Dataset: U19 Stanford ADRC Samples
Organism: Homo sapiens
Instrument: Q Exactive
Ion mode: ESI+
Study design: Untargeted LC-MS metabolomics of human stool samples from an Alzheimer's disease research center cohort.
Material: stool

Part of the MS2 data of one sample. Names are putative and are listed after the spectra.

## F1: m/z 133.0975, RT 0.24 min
58.0656 6 C3H8N+ (C2H5NO2 lost)
59.0734 4
69.0338 5 C4H5O+ (CH8N2O lost)
70.0654 72 C4H8N+ (CH5NO2 lost)
72.0447 15 C3H6NO+ (C2H7NO lost)
74.0239 100 C2H4NO2+ (C3H9N lost)
86.0966 5
87.0442 8 C4H7O2+ (CH6N2 lost)
88.0394 70 C3H6NO2+ (C2H7N lost)
88.0758 6 C4H10NO+ (CH3NO lost)
90.0550 22 C3H8NO2+ (C2H5N lost)
98.0601 13 C5H8NO+ (H2O + NH3 lost)
99.0441 6
102.0914 8
114.0915 5
115.0868 8 C5H11N2O+ (H2O lost)
116.0344 9
116.0708 56 C5H10NO2+ (NH3 lost)
## F2: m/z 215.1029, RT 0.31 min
59.0496 2 C3H7O+
70.0655 1
72.0811 2
83.0606 3 C4H7N2+
96.0445 3 C5H6NO+
101.0598 1
111.0555 13 C5H7N2O+
116.0708 2
157.0609 3
168.1133 5
169.0974 48 C8H13N2O2+ (CH2O2 lost)
170.1006 4
170.1177 3
179.0818 2
180.0659 2
197.0926 3 C9H13N2O3+ (H2O lost)
198.1130 2
215.1029 100 precursor
## F3: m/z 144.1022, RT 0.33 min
60.0812 6 C3H10N+ (C4H4O2 lost)
70.0655 8 C4H8N+ (C3H6O2 lost)
84.0446 4 C4H6NO+ (C3H8O lost)
84.0809 16 C5H10N+ (C2H4O2 lost)
84.9598 7
85.0286 4 C4H5O2+ (C3H9N lost)
86.0602 4 C4H8NO+ (C3H6O lost)
86.0966 3
87.0442 13 C4H7O2+ (C3H7N lost)
98.0602 4 C5H8NO+ (C2H6O lost)
98.0965 86 C6H12N+ (CH2O2 lost)
99.0999 5
100.0758 2
100.1122 11 C6H14N+ (CO2 lost)
115.0504 8
126.0916 3
128.1072 4
144.1022 100 precursor
## F4: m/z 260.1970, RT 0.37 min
69.0703 4 C5H9+
84.0446 2
84.0810 23 C5H10N+
86.0966 100 C5H12N+
87.0999 3
101.0599 3
129.1025 6 C6H13N2O+
130.0502 6 C5H8NO3+
130.0866 3
144.0658 3
146.0927 8 C5H12N3O2+
147.0767 3
147.1131 4
148.0607 18
200.1035 2
243.1705 3
244.1183 7
260.1971 6 precursor
## F5: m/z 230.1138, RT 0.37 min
70.0655 8 C4H8N+
74.0603 4 C3H8NO+
81.0337 19 C5H5O+
86.0966 5 C5H12N+
87.0442 7 C4H7O2+
98.0602 5 C5H8NO+
114.0664 4 C4H8N3O+
140.0710 6 C7H10NO2+ (C2H6N2O2 lost)
142.0866 5 C7H12NO2+ (C2H4N2O2 lost)
144.0771 10 C5H10N3O2+ (C4H6O2 lost)
152.0709 4 C8H10NO2+ (CH6N2O2 lost)
182.0816 7
182.0928 4 C8H12N3O2+ (CH4O2 lost)
184.1085 4 C8H14N3O2+ (CH2O2 lost)
200.1035 10 C8H14N3O3+ (CH2O lost)
212.0921 6
212.1033 6 C9H14N3O3+ (H2O lost)
230.1137 100 precursor
## F6: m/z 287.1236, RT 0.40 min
56.0500 5 C3H6N+
70.0655 6 C4H8N+
82.0653 5 C5H8N+
101.0599 3
112.0759 6 C6H10NO+
114.0552 7 C5H8NO2+
140.0710 39 C7H10NO2+
142.0866 11 C7H12NO2+
169.0974 5 C8H13N2O2+
183.1132 8 C9H15N2O2+
185.0926 3
197.0926 16 C9H13N2O3+ (C3H6O3 lost)
211.1081 100 C10H15N2O3+ (C2H4O3 lost)
212.1117 11
241.1185 29 C11H17N2O4+ (CH2O2 lost)
269.1134 77 C12H17N2O5+ (H2O lost)
270.1174 11
287.1216 9 precursor
## F7: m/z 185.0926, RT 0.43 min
81.0337 5 C5H5O+
81.0450 8 C4H5N2+
98.0601 4
100.0758 5 C5H10NO+ (C3H3NO2 lost)
112.0759 19 C6H10NO+ (C2H3NO2 lost)
122.0603 4
126.0552 9 C6H8NO2+ (C2H5NO lost)
127.0505 6 C5H7N2O2+ (C3H6O lost)
128.0709 6 C6H10NO2+ (C2H3NO lost)
139.0759 13
139.0870 100 C7H11N2O+ (CH2O2 lost)
140.0710 77 C7H10NO2+ (CH3NO lost)
144.0659 4 C6H10NO3+ (C2H3N lost)
149.0714 4 C8H9N2O+ (2 H2O lost)
167.0818 8 C8H11N2O2+ (H2O lost)
168.0658 13 C8H10NO3+ (NH3 lost)
168.1021 6
185.0925 76 precursor
## F8: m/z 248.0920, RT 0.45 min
70.0654 2 C4H8N+
86.0966 4
95.0493 1 C6H7O+
95.0605 1
99.0441 2 C5H7O2+
100.0759 1 C5H10NO+
130.0502 1 C5H8NO3+
158.0965 9 C11H12N+ (C2H2O4 lost)
160.0756 1 C10H10NO+ (C3H4O3 lost)
176.1185 3
184.0970 1
186.0917 3 C12H12NO+ (CH2O3 lost)
202.0867 5 C12H12NO2+ (CH2O2 lost)
220.0969 1 C12H14NO3+ (CO lost)
230.0819 3 C13H12NO3+ (H2O lost)
230.1019 1
232.1179 1
248.0919 100 precursor
## F9: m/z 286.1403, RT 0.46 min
70.0655 7 C4H8N+
101.0599 14 C5H9O2+
112.0758 11 C6H10NO+
130.0866 10 C6H12NO2+
140.0710 17 C7H10NO2+
153.0410 8
168.0769 13 C7H10N3O2+
197.0926 10 C9H13N2O3+ (C3H7NO2 lost)
200.1035 13 C8H14N3O3+ (C4H6O2 lost)
211.1081 31 C10H15N2O3+ (C2H5NO2 lost)
241.1184 24 C11H17N2O4+ (CH3NO lost)
244.0971 18
244.1547 6
250.1189 7 C12H16N3O3+ (2 H2O lost)
268.1297 24 C12H18N3O4+ (H2O lost)
269.1133 26 C12H17N2O5+ (NH3 lost)
270.0762 15
286.1402 100 precursor
## F10: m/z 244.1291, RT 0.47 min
70.0655 7 C4H8N+
80.0497 9 C5H6N+
86.0602 4 C4H8NO+
87.0442 6 C4H7O2+
100.0758 4 C5H10NO+
116.0708 4 C5H10NO2+
130.0502 7 C5H8NO3+
146.0927 15 C5H12N3O2+ (C5H6O2 lost)
152.0708 9 C8H10NO2+ (C2H8N2O2 lost)
165.0548 6 C9H9O3+ (CH9N3O lost)
180.0659 7 C9H10NO3+ (CH8N2O lost)
198.0766 13 C9H12NO4+ (CH6N2 lost)
200.1287 5
207.1130 6
225.1238 12
226.0710 8
226.1073 4
244.1292 100 precursor
## F11: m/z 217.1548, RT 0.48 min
55.0547 5 C4H7+
72.0811 100 C4H10N+
73.0844 5
86.0602 5 C4H8NO+
95.0604 3
97.0649 3
99.0441 3
100.0758 4 C5H10NO+
101.0599 6 C5H9O2+
116.0709 3
118.0865 6 C5H12NO2+ (C5H9NO lost)
130.0502 3
154.0864 4 C8H12NO2+ (C2H9NO lost)
172.0970 8 C8H14NO3+ (C2H7N lost)
174.1029 10
200.0921 3
200.1285 4
217.1548 4 precursor
## F12: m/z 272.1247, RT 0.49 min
70.0655 25 C4H8N+
81.0337 9 C5H5O+
87.0442 9 C4H7O2+
99.0441 8 C5H7O2+
101.0599 6 C5H9O2+
111.0443 7 C6H7O2+
116.0709 7 C5H10NO2+
127.0869 23 C6H11N2O+
155.0818 14 C7H11N2O2+
158.0926 15 C6H12N3O2+
186.0877 17 C7H12N3O3+ (C4H6O2 lost)
215.0944 11
236.1031 6 C11H14N3O3+ (2 H2O lost)
254.1035 8
254.1131 9 C11H16N3O4+ (H2O lost)
255.0858 8
255.1343 8
272.1247 100 precursor
## F13: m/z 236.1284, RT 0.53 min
55.0548 40 C4H7+
81.0337 25 C5H5O+
87.0442 26 C4H7O2+
101.0599 80 C5H9O2+
122.0603 58 C7H8NO+
124.0395 21 C6H6NO2+
138.0554 46 C7H8NO2+ (C6H10O lost)
138.0917 50 C8H12NO+ (C5H6O2 lost)
140.0710 22 C7H10NO2+ (C6H8O lost)
141.0661 57
146.0603 34 C9H8NO+ (C4H10O2 lost)
165.0548 25 C9H9O3+ (C4H9N lost)
178.0864 24 C10H12NO2+ (C3H6O lost)
192.0658 41 C10H10NO3+ (C3H8 lost)
192.1022 100 C11H14NO2+ (C2H4O lost)
220.0971 92 C12H14NO3+ (CH4 lost)
222.0753 29
222.1126 99 C12H16NO3+ (CH2 lost)
## F14: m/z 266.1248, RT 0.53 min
55.0548 13 C4H7+
81.0337 9 C5H5O+
100.0757 8 C5H10NO+
101.0598 22 C5H9O2+
120.0447 100 C7H6NO+
120.0810 66 C8H10N+
121.0844 7
148.0759 8 C9H10NO+
150.0552 7 C8H8NO2+
150.0777 48 C6H8N5+
166.0865 25 C9H12NO2+
168.0657 23 C8H10NO3+ (C3H6N4 lost)
176.0160 38
194.0498 7
220.0966 7
238.0162 23
249.1232 6
250.1073 7
## F15: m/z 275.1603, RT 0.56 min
55.0548 5 C4H7+
83.0493 5 C5H7O+
84.0809 4 C5H10N+
86.0602 6 C4H8NO+
86.0965 6 C5H12N+
100.0758 13 C5H10NO+
101.0599 22 C5H9O2+
112.0759 7 C6H10NO+
114.0551 6 C5H8NO2+
116.0707 6 C5H10NO2+
118.0864 6 C5H12NO2+
138.0553 18 C7H8NO2+
140.0710 12 C7H10NO2+
173.1287 11 C8H17N2O2+
175.1079 5 C7H15N2O3+
239.1019 4
258.1703 5
275.1602 100 precursor
## F16: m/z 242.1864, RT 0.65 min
55.0551 6 C4H7+
83.0494 5 C5H7O+
84.0810 14 C5H10N+
85.0398 5 C3H5N2O+
86.0966 10 C5H12N+
100.1122 14 C6H14N+
101.0599 13 C5H9O2+
112.0759 7 C6H10NO+
129.1025 6 C6H13N2O+
141.1026 16 C7H13N2O+
142.0502 28
165.0911 6
169.0973 5 C8H13N2O2+ (C4H11N lost)
197.1654 20 C11H21N2O+ (CH3NO lost)
224.0907 5
225.1600 100 C12H21N2O2+ (NH3 lost)
226.1635 13
242.1864 77 precursor
## F17: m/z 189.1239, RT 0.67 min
86.0966 100 C5H12N+
87.0999 6
97.0650 4
100.0758 8
101.0599 5
125.0600 3
126.0917 15
127.0393 6
132.1022 69 C6H14NO2+ (C2H3NO lost)
133.1056 6
142.0866 5
143.1182 48 C7H15N2O+ (CH2O2 lost)
144.1022 14
144.1213 4
153.0549 4
171.0652 3
172.0971 6
189.1237 4 precursor
## F18: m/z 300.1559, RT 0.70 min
55.0548 5 C4H7+
83.0493 1 C5H7O+
87.0442 4 C4H7O2+
89.0598 2 C4H9O2+
100.0759 2 C5H10NO+
101.0599 10 C5H9O2+
126.0916 8 C7H12NO+
144.1022 16 C7H14NO2+
154.0872 2 C8H12NO2+
154.0977 8 C7H12N3O+
182.0928 14 C8H12N3O2+
183.0960 2
187.1080 2 C8H15N2O3+
214.1190 2 C9H16N3O3+ (C4H6O2 lost)
282.1451 31 C13H20N3O4+ (H2O lost)
283.1492 5
284.0923 1
300.1557 100 precursor
## F19: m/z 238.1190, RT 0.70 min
87.0442 9 C4H7O2+
89.0598 4
109.0761 3 C6H9N2+
120.0811 5 C8H10N+
124.0872 9 C6H10N3+
152.0821 43 C7H10N3O+ (C4H6O2 lost)
153.0852 3
160.0759 4 C10H10NO+ (CH6N2O2 lost)
192.1024 3
192.1133 18 C10H14N3O+ (CH2O2 lost)
193.1169 3
220.0970 6
220.1081 45 C11H14N3O2+ (H2O lost)
220.1444 3
221.1119 7
221.1279 3
222.1127 5
238.1186 100 precursor
## F20: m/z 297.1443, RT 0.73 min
55.0548 12 C4H7+
83.0493 6 C5H7O+
87.0441 3
101.0598 21 C5H9O2+
151.0869 8 C8H11N2O+
179.0818 32 C9H11N2O2+
180.0851 4
181.0864 3
197.0383 8
233.1399 3
234.1126 3
251.1145 3
251.1396 3
261.1238 3
279.1340 100 C14H19N2O4+ (H2O lost)
280.1186 7 C14H18NO5+ (NH3 lost)
280.1377 16
297.1443 60 precursor

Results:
F1 (133.0975): Ion formula C5H13N2O2+; adduct and structure open. Class: Carboxylic acids and derivatives.
F2 (215.1029): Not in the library, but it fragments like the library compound (CC(O)CNC(Cc1cnc[nH]1)C(=O)O) offset by +0.9840 = +O -HN. 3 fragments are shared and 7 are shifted. That gives C9H14N2O4 ([M+H]+). The formula is firmer than the structure.
F3 (144.1022): Ion formula C7H14NO2+; adduct and structure open.
F4 (260.1970): Likely formula C12H25N3O3 ([M+H]+, ion C12H26N3O3+). Class: Carboxylic acids and derivatives.
Ranked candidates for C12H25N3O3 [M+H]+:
isoleucyl-lysine, CCC(C)C(N)C(=O)NC(CCCCN)C(=O)O, p=0.17
leucyllysine, CC(C)CC(N)C(=O)NC(CCCCN)C(=O)O, p=0.10
H-Lys-Leu-OH, CC(C)CC(NC(=O)C(N)CCCCN)C(=O)O, p=0.04
Lysyl-Isoleucine, CCC(C)C(NC(=O)C(N)CCCCN)C(=O)O, p=0.04
something else, p=0.65
F5 (230.1138): Ion formula C9H16N3O4+; adduct and structure open.
F6 (287.1236): Likely formula C12H18N2O6 ([M+H]+, ion C12H19N2O6+).
F7 (185.0926): Ion formula C8H13N2O3+; adduct and structure open.
F8 (248.0920): Ion formula C13H14NO4+; adduct and structure open.
F9 (286.1403): Ion formula C12H20N3O5+; adduct and structure open.
F10 (244.1291): Ion formula C10H18N3O4+; adduct and structure open.
F11 (217.1548): Likely formula C10H20N2O3 ([M+H]+, ion C10H21N2O3+). Class: Carboxylic acids and derivatives.
F12 (272.1247): Likely formula C11H17N3O5 ([M+H]+, ion C11H18N3O5+).
F13 (236.1284): Ion formula C13H18NO3+; adduct and structure open.
F14 (266.1248): Likely formula C11H15N5O3 ([M+H]+, ion C11H16N5O3+).
Ranked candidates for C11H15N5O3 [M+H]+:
N6-Methyl-deoxyadenosine, CNc1ncnc2c1ncn2C1CC(O)C(CO)O1, p=0.13
something else, p=0.87
F15 (275.1603): Ion formula C12H23N2O5+; adduct and structure open.
F16 (242.1864): Likely formula C12H23N3O2 ([M+H]+, ion C12H24N3O2+).
Ranked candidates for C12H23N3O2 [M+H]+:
3-(4-aminobutyl)-6-(2-methylpropyl)piperazine-2,5-dione, CC(C)CC1NC(=O)C(CCCCN)NC1=O, p=0.40
3-(4-aminobutyl)-6-[(2S)-butan-2-yl]piperazine-2,5-dione, CCC(C)C1NC(=O)C(CCCCN)NC1=O (in silico), p=0.10
something else, p=0.50
F17 (189.1239): Tentative: Gly-Leu (C8H16N2O3, [M+H]+), O=C(O)C(CC(C)C)NC(=O)CN, or a close isomer. Compound class: Organic acids and derivatives / Carboxylic acids and derivatives.
F18 (300.1559): Tentative composition C13H22N3O5+.
F19 (238.1190): Ion formula C11H16N3O3+; adduct and structure open.
F20 (297.1443): Best formula C14H20N2O5 as [M+H]+; not identified further.
